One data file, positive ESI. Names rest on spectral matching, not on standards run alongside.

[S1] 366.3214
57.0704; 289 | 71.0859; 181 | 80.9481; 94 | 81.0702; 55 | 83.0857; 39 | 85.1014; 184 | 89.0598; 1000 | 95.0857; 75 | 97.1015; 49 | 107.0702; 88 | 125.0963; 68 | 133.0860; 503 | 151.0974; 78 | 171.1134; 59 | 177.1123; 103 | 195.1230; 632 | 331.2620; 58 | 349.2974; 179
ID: Ion C19H44NO5+, likely [M+NH4]+ of C19H40O5; structure open. Observed at 4.7 min.
Candidates for C19H40O5 [M+NH4]+, with the chance of each: 2-[2-[2-(2-undecoxyethoxy)ethoxy]ethoxy]ethanol, CCCCCCCCCCCOCCOCCOCCOCCO: 50%; 2-[2-[2-[2-(9-methyldecoxy)ethoxy]ethoxy]ethoxy]ethanol, CC(C)CCCCCCCCOCCOCCOCCOCCO: 4%; other: 46%
Assigned peaks: 57.0704 = C4H9+; 71.0859 = C5H11+; 81.0702 = C6H9+; 85.1014 = C6H13+; 95.0857 = C7H11+; 97.1015 = C7H13+; 107.0702 = C4H11O3+; 125.0963 = C8H13O+; 151.0974 = C6H15O4+; 195.1230 = C8H19O5+; 349.2974 = C19H41O5+ loss of NH3

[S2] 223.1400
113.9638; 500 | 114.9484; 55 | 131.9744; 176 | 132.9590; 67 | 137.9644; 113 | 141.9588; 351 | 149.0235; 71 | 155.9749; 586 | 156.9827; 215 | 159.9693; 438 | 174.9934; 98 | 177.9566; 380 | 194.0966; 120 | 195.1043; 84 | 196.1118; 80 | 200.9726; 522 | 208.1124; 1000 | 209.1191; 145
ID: No confident match or formula. Observed at 4.7 min.

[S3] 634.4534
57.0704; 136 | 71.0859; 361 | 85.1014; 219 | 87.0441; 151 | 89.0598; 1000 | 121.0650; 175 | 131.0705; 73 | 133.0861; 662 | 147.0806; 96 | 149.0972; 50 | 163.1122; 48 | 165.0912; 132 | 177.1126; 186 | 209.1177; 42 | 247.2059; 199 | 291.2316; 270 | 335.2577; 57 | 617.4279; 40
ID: Neutral formula C33H60O10 ([M+NH4]+); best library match Nonoxynol-9, SMILES CCCCCCCCCc1ccc(OCCOCCOCCOCCOCCOCCOCCOCCOCCO)cc1. Observed at 4.7 min.
Assigned peaks: 57.0704 = C4H9+; 71.0859 = C5H11+; 85.1014 = C6H13+; 87.0441 = C4H7O2+; 89.0598 = C4H9O2+; 121.0650 = C8H9O+; 131.0705 = C6H11O3+; 133.0861 = C6H13O3+; 147.0806 = C10H11O+; 149.0972 = C10H13O+; 163.1122 = C11H15O+; 165.0912 = C10H13O2+; 177.1126 = C8H17O4+; 209.1177 = C12H17O3+; 247.2059 = C17H27O+; 291.2316 = C19H31O2+; 335.2577 = C21H35O3+; 617.4279 = C33H61O10+ loss of NH3

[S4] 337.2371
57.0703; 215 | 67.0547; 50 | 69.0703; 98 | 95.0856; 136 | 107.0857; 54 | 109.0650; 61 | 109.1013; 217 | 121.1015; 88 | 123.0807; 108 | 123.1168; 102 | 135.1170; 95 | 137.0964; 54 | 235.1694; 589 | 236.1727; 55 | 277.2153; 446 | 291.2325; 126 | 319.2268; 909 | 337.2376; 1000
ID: Ion formula C20H33O4+; adduct and structure open. Observed at 4.7 min.
Assigned peaks: 57.0703 = C4H9+; 67.0547 = C5H7+; 69.0703 = C5H9+; 95.0856 = C7H11+; 107.0857 = C8H11+; 109.0650 = C7H9O+; 109.1013 = C8H13+; 121.1015 = C9H13+; 123.0807 = C8H11O+; 123.1168 = C9H15+; 135.1170 = C10H15+; 137.0964 = C9H13O+; 235.1694 = C15H23O2+; 277.2153 = C18H29O2+ loss of C2H4O2; 291.2325 = C19H31O2+ loss of CH2O2; 319.2268 = C20H31O3+ loss of H2O; 337.2376 = C20H33O4+ (precursor)

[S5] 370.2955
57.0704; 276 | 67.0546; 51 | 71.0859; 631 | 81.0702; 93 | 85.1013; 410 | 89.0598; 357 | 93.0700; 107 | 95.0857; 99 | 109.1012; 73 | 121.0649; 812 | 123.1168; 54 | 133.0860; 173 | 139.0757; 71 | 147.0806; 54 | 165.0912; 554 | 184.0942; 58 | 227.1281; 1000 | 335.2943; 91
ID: Ion C21H40NO4+, likely [M+NH4]+ of C21H36O4; structure open. Observed at 4.8 min.
Candidates for C21H36O4 [M+NH4]+, with the chance of each: CCCCCCC(C)(C)c1ccc(OCCOCCOCCO)cc1: 30%; other: 70%
Assigned peaks: 57.0704 = C4H9+; 67.0546 = C5H7+; 71.0859 = C5H11+; 81.0702 = C6H9+; 85.1013 = C6H13+; 93.0700 = C7H9+; 95.0857 = C7H11+; 109.1012 = C8H13+; 121.0649 = C8H9O+; 123.1168 = C9H15+; 139.0757 = C8H11O2+; 147.0806 = C10H11O+; 165.0912 = C10H13O2+; 227.1281 = C12H19O4+

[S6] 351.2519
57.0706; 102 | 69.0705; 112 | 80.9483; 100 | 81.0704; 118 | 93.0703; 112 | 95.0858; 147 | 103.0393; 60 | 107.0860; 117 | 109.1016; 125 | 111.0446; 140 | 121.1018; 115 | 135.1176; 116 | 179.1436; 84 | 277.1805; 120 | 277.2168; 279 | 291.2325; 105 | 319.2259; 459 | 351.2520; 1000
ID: Ion formula C21H35O4+; adduct and structure open. Observed at 4.8 min.
Assigned peaks: 57.0706 = C4H9+; 69.0705 = C5H9+; 81.0704 = C6H9+; 93.0703 = C7H9+; 95.0858 = C7H11+; 103.0393 = C4H7O3+; 107.0860 = C8H11+; 109.1016 = C8H13+; 111.0446 = C6H7O2+; 121.1018 = C9H13+; 135.1176 = C10H15+; 179.1436 = C12H19O+; 277.1805 = C17H25O3+ loss of C4H10O; 277.2168 = C18H29O2+ loss of C3H6O2; 291.2325 = C19H31O2+ loss of C2H4O2; 319.2259 = C20H31O3+ loss of CH4O; 351.2520 = C21H35O4+ (precursor)

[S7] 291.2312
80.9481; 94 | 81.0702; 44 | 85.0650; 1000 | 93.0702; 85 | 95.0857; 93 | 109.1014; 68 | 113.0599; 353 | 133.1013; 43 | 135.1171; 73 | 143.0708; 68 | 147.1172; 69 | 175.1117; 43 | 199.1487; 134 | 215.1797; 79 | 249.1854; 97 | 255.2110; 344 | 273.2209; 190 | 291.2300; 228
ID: Ion formula C19H31O2+; adduct and structure open. Observed at 4.8 min.
Assigned peaks: 81.0702 = C6H9+; 85.0650 = C5H9O+; 93.0702 = C7H9+; 95.0857 = C7H11+; 109.1014 = C8H13+; 113.0599 = C6H9O2+; 133.1013 = C10H13+; 135.1171 = C10H15+; 147.1172 = C11H15+; 175.1117 = C12H15O+; 215.1797 = C16H23+ loss of C3H8O2; 249.1854 = C16H25O2+ loss of C3H6; 255.2110 = C19H27+ loss of 2 H2O; 273.2209 = C19H29O+ loss of H2O; 291.2300 = C19H31O2+ (precursor)

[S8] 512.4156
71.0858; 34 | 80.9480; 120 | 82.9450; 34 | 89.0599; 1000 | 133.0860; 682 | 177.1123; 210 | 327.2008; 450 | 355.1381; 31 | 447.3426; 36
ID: Ion C26H58NO8+, likely [M+NH4]+ of C26H54O8; structure open. Observed at 4.9 min.
Candidates for C26H54O8 [M+NH4]+, with the chance of each: Dodecylheptaglycol, CCCCCCCCCCCCOCCOCCOCCOCCOCCOCCOCCO: 30%; CCCCCCCCCCC(C)OCCOCCOCCOCCOCCOCCOCCO (in silico): 5%; other: 65%
Assigned peaks: 89.0599 = C4H9O2+; 133.0860 = C6H13O3+; 177.1123 = C8H17O4+; 327.2008 = C14H31O8+

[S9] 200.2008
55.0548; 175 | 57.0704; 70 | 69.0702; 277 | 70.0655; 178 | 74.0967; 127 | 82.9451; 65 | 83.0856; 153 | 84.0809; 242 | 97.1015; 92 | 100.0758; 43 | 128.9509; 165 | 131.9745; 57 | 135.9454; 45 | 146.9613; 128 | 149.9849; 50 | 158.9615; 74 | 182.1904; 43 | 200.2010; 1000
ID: Ion C12H26NO+, likely [M+H]+ of C12H25NO; structure open. Observed at 4.9 min.
Assigned peaks: 55.0548 = C4H7+; 57.0704 = C4H9+; 69.0702 = C5H9+; 70.0655 = C4H8N+; 74.0967 = C4H12N+; 83.0856 = C6H11+; 84.0809 = C5H10N+; 97.1015 = C7H13+; 100.0758 = C5H10NO+; 182.1904 = C12H24N+ loss of H2O; 200.2010 = C12H26NO+ (precursor)

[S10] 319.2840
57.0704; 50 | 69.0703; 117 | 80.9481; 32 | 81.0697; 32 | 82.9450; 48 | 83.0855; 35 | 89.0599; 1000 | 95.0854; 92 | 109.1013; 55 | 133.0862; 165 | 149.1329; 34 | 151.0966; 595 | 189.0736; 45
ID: C18H38O4, [M+H]+: Triethylene Glycol Monododecyl Ether or an isomer (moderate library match). CCCCCCCCCCCCOCCOCCOCCO Branching and double-bond position are not determined by this spectrum. Observed at 4.9 min.
Assigned peaks: 57.0704 = C4H9+; 151.0966 = C6H15O4+

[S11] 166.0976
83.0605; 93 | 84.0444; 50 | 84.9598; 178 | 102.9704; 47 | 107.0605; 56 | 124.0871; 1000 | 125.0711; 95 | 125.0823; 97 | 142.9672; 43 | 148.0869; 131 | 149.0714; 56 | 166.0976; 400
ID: Ion C8H12N3O+, likely [M+H]+ of C8H11N3O; structure open. Observed at 4.9 min.
Candidates for C8H11N3O [M+H]+, with the chance of each: N-(2,4-diaminophenyl)acetamide, CC(=O)Nc1ccc(N)cc1N: 8%; CC(=O)Nc1cnc(C)nc1C (in silico): 5%; N-(2,5-dimethylpyrimidin-4-yl)acetamide, CC(=O)Nc1nc(C)ncc1C (in silico): 3%; other: 84%
Assigned peaks: 83.0605 = C4H7N2+ loss of C4H5NO; 84.0444 = C4H6NO+ loss of C4H6N2; 107.0605 = C6H7N2+ loss of C2H5NO; 124.0871 = C6H10N3+ loss of C2H2O; 125.0711 = C6H9N2O+ loss of C2H3N; 148.0869 = C8H10N3+ loss of H2O; 149.0714 = C8H9N2O+ loss of NH3; 166.0976 = C8H12N3O+ (precursor)

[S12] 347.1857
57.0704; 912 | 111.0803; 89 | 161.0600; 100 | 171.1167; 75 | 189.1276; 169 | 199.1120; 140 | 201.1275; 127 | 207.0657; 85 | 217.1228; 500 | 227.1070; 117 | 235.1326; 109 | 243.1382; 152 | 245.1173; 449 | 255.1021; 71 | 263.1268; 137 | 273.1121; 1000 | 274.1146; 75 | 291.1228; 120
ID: Ion formula C20H27O5+; adduct and structure open. Observed at 4.9 min.
Assigned peaks: 57.0704 = C4H9+; 111.0803 = C7H11O+; 161.0600 = C10H9O2+; 171.1167 = C13H15+; 189.1276 = C13H17O+; 199.1120 = C14H15O+; 201.1275 = C14H17O+; 207.0657 = C11H11O4+; 217.1228 = C14H17O2+; 227.1070 = C15H15O2+; 235.1326 = C14H19O3+; 243.1382 = C16H19O2+; 245.1173 = C15H17O3+; 263.1268 = C15H19O4+ loss of C5H8O; 273.1121 = C16H17O4+ loss of C4H10O; 291.1228 = C16H19O5+ loss of C4H8

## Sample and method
Source given for the study: environmental samples
Mass spectrometer: Q Exactive
Preparation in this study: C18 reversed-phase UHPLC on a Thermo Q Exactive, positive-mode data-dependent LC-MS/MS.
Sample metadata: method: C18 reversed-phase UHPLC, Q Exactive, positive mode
Title: EMP 500 Metabolomics
Tags: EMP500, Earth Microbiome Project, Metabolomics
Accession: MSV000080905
